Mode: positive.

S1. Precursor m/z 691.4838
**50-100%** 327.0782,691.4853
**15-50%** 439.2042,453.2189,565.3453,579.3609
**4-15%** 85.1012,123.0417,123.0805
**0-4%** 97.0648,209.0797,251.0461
Unassigned. Retention time: 388 s.

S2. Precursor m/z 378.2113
**50-100%** 97.0649 [C6H9O+],99.0441 [C5H7O2+]
**15-50%** 85.0285 [C4H5O2+],85.0649 [C5H9O+],93.0698 [C7H9+],95.0856 [C7H11+],101.0598 [C5H9O2+],109.0650 [C7H9O+],111.0804 [C7H11O+],113.0597 [C6H9O2+],115.0754 [C6H11O2+],123.0804,141.0911 [C8H13O2+]
**4-15%** 378.2116 [C17H32NO8+ precursor]
Composition C17H32NO8+; not identified further. Retention time: 391 s.
Structure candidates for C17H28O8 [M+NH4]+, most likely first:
C(OCC(COCC1CO1)(COCC1CO1)COCC1CO1)C1CO1, p=25%
not listed, p=75%

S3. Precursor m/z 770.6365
**50-100%** 85.1014 [C6H13+]
**15-50%** 89.0599,103.0754 [C5H11O2+],117.0911 [C6H13O2+],199.1330 [C11H19O3+]
**4-15%** 83.0857 [C6H11+],95.0856 [C7H11+],97.0650 [C6H9O+],99.1168 [C7H15+],101.0596 [C5H9O2+],147.1015 [C7H15O3+],255.2680 [C17H35O+],299.2940 [C19H39O2+],313.3110 [C20H41O2+]
Ion C41H88NO11+, likely [M+NH4]+ of C41H84O11; structure open. Likely class: Organooxygen compounds. Retention time: 392 s.

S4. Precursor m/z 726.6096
**50-100%** 85.1013 [C6H13+],103.0754 [C5H11O2+]
**15-50%** 83.0857 [C6H11+],89.0599,97.1011 [C7H13+],111.1168 [C8H15+],117.0909 [C6H13O2+],299.2946 [C19H39O2+]
**4-15%** 87.0804 [C5H11O+],97.0648 [C6H9O+],101.0599 [C5H9O2+],109.1013 [C8H13+],147.1021 [C7H15O3+],255.2687 [C17H35O+]
Ion C39H84NO10+, likely [M+NH4]+ of C39H80O10; structure open. Likely class: Organooxygen compounds. Retention time: 392 s.
Structure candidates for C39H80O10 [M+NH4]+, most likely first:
CCCCCCCCCCCCCCOCC(C)OCC(C)OCC(C)OCC(C)OCC(C)OCC(C)OCC(C)OCCOCCO (in silico), p=5%
CCCCCCCCCCCCCCCOCC(C)OCC(C)OCC(C)OCC(C)OCC(C)OCC(C)OCCOCCOCCO, p=5%
not listed, p=90%

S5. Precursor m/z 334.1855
**50-100%** 97.0648 [C6H9O+]
**15-50%** 95.0855 [C7H11+],99.0441 [C5H7O2+],101.0597 [C5H9O2+],109.0649 [C7H9O+],111.0440 [C6H7O2+],111.0804 [C7H11O+],113.0597 [C6H9O2+],115.0754 [C6H11O2+],123.0804,169.0860 [C9H13O3+]
**4-15%** 81.0700 [C6H9+],125.0598 [C7H9O2+],131.0703 [C6H11O3+]
Ion C15H28NO7+, likely [M+NH4]+ of C15H24O7; structure open. Retention time: 393 s.

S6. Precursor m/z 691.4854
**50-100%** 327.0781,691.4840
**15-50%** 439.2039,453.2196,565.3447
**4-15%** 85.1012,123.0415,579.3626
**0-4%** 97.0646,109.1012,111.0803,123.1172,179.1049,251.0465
Unknown. Retention time: 394 s.

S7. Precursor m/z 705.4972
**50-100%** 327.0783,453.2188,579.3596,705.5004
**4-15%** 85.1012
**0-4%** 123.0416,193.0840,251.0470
Unassigned. Retention time: 396 s.

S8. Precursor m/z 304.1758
**50-100%** 97.0648 [C6H9O+],99.0441 [C5H7O2+],101.0598 [C5H9O2+],109.0649 [C7H9O+],113.0598 [C6H9O2+],123.0805,127.0753 [C7H11O2+],169.0859 [C9H13O3+]
**15-50%** 95.0856 [C7H11+],99.0805 [C6H11O+],121.1011 [C9H13+],139.1116 [C9H15O+],167.1068 [C10H15O2+],185.1175 [C10H17O3+]
Ion C14H26NO6+, likely [M+NH4]+ of C14H22O6; structure open. Retention time: 404 s.

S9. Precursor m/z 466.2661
**50-100%** 97.0649 [C6H9O+],99.0441 [C5H7O2+],113.0598 [C6H9O2+]
**15-50%** 95.0856 [C7H11+],101.0598 [C5H9O2+],109.0649 [C7H9O+],111.0802 [C7H11O+],115.0756 [C6H11O2+],123.0805,131.0706 [C6H11O3+],137.0961 [C9H13O+],169.0858 [C9H13O3+]
**4-15%** 81.0701 [C6H9+],99.0802 [C6H11O+]
Ion C21H40NO10+, likely [M+NH4]+ of C21H36O10; structure open. Retention time: 409 s.

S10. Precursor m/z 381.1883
**50-100%** 209.0787 [C9H14NaO4+],381.1890 [C18H30NaO7+ precursor]
**15-50%** 97.0650 [C6H9O+],123.0416 [C5H8NaO2+],193.0838 [C9H14NaO3+],195.0994 [C9H16NaO3+],237.1099 [C11H18NaO4+],323.1454
**4-15%** 109.1013 [C8H13+],113.0597 [C6H9O2+],123.0806,137.0578 [C6H10NaO2+],223.0947 [C10H16NaO4+],340.3572
Ion C18H30NaO7+, likely [M+Na]+ of C18H30O7; structure open. Retention time: 418 s.

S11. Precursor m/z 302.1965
**50-100%** 97.0648 [C6H9O+],99.0441 [C5H7O2+],101.0598 [C5H9O2+],113.0597 [C6H9O2+],121.1014 [C9H13+],123.0804,167.1067 [C10H15O2+],209.1172 [C12H17O3+ (C3H11NO2 lost)]
**15-50%** 95.0854 [C7H11+],109.0651 [C7H9O+],111.0804 [C7H11O+],127.0754 [C7H11O2+],139.1121 [C9H15O+],149.0963 [C10H13O+]
Composition C15H28NO5+; not identified further. Retention time: 421 s.

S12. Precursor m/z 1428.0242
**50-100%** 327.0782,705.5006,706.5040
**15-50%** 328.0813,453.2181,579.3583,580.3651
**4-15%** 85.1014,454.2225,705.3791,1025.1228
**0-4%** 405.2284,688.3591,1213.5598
No annotation. Retention time: 426 s.

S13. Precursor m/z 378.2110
**50-100%** 97.0649 [C6H9O+],99.0441 [C5H7O2+]
**15-50%** 83.0492 [C5H7O+],85.0287 [C4H5O2+],85.0650 [C5H9O+],95.0857 [C7H11+],99.0803 [C6H11O+],101.0598 [C5H9O2+],109.0652 [C7H9O+],111.0805 [C7H11O+],113.0598 [C6H9O2+],115.0756 [C6H11O2+],123.0806,141.0916 [C8H13O2+]
Composition C17H32NO8+; not identified further. Retention time: 433 s.
Structure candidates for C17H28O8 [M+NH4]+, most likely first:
C(OCC(COCC1CO1)(COCC1CO1)COCC1CO1)C1CO1, p=25%
not listed, p=75%

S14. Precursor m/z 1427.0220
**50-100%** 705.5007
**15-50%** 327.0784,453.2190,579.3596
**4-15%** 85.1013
No confident match or formula. Retention time: 438 s.

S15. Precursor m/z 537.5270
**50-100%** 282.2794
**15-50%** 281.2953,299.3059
Unassigned. Retention time: 439 s.

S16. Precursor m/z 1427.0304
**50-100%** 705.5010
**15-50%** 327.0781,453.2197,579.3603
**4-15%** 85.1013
Unknown. Retention time: 441 s.

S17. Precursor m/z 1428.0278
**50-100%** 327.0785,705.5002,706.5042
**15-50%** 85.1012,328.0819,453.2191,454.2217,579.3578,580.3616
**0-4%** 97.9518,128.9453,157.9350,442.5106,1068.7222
No annotation. Retention time: 447 s.

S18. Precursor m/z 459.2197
**50-100%** 123.0416 [C5H8NaO2+]
**15-50%** 123.0802,137.0573 [C6H10NaO2+],179.0682 [C8H12NaO3+],181.0833 [C8H14NaO3+],193.0840 [C9H14NaO3+],197.0783 [C8H14NaO4+],237.1094 [C11H18NaO4+],251.1256 [C12H20NaO4+],311.1462 [C14H24NaO6+],459.2171 [C20H36NaO10+ precursor]
**4-15%** 195.0994 [C9H16NaO3+],211.0941 [C9H16NaO4+],385.1830 [C17H30NaO8+ (C3H6O2 lost)]
Composition C20H36NaO10+; not identified further. This ion alone may not settle the call. Retention time: 448 s.

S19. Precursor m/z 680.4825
**50-100%** 439.2035 [C26H32O4P+],495.2662 [C30H40O4P+],607.3914 [C38H56O4P+ (C4H11N lost)]
**15-50%** 383.1408 [C22H24O4P+],551.3286 [C34H48O4P+],663.4542 [C42H64O4P+ (NH3 lost)]
**4-15%** 327.0777 [C18H16O4P+]
Tris(2,4-di-tert-butylphenyl)phosphate, CC(C)(C)c1ccc(OP(=O)(Oc2ccc(C(C)(C)C)cc2C(C)(C)C)Oc2ccc(C(C)(C)C)cc2C(C)(C)C)c(C(C)(C)C)c1 or a close isomer (C42H63O4P, [M+NH4]+). Likely class: Organic phosphoric acids and derivatives. Retention time: 455 s.
Structure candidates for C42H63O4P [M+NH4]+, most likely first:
Tris(2,4-di-tert-butylphenyl)phosphate, CC(C)(C)c1ccc(OP(=O)(Oc2ccc(C(C)(C)C)cc2C(C)(C)C)Oc2ccc(C(C)(C)C)cc2C(C)(C)C)c(C(C)(C)C)c1, p=42%
not listed, p=58%

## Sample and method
Organism or sample type: Marinobacter
Acquired on: Q Exactive
Preparation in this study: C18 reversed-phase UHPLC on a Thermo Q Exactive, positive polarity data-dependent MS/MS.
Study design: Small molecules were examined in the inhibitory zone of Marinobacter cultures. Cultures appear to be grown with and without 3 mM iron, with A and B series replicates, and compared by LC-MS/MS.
Treatment: iron 3 mM
Dataset: Bacterial inhibitory zone exp 20190118
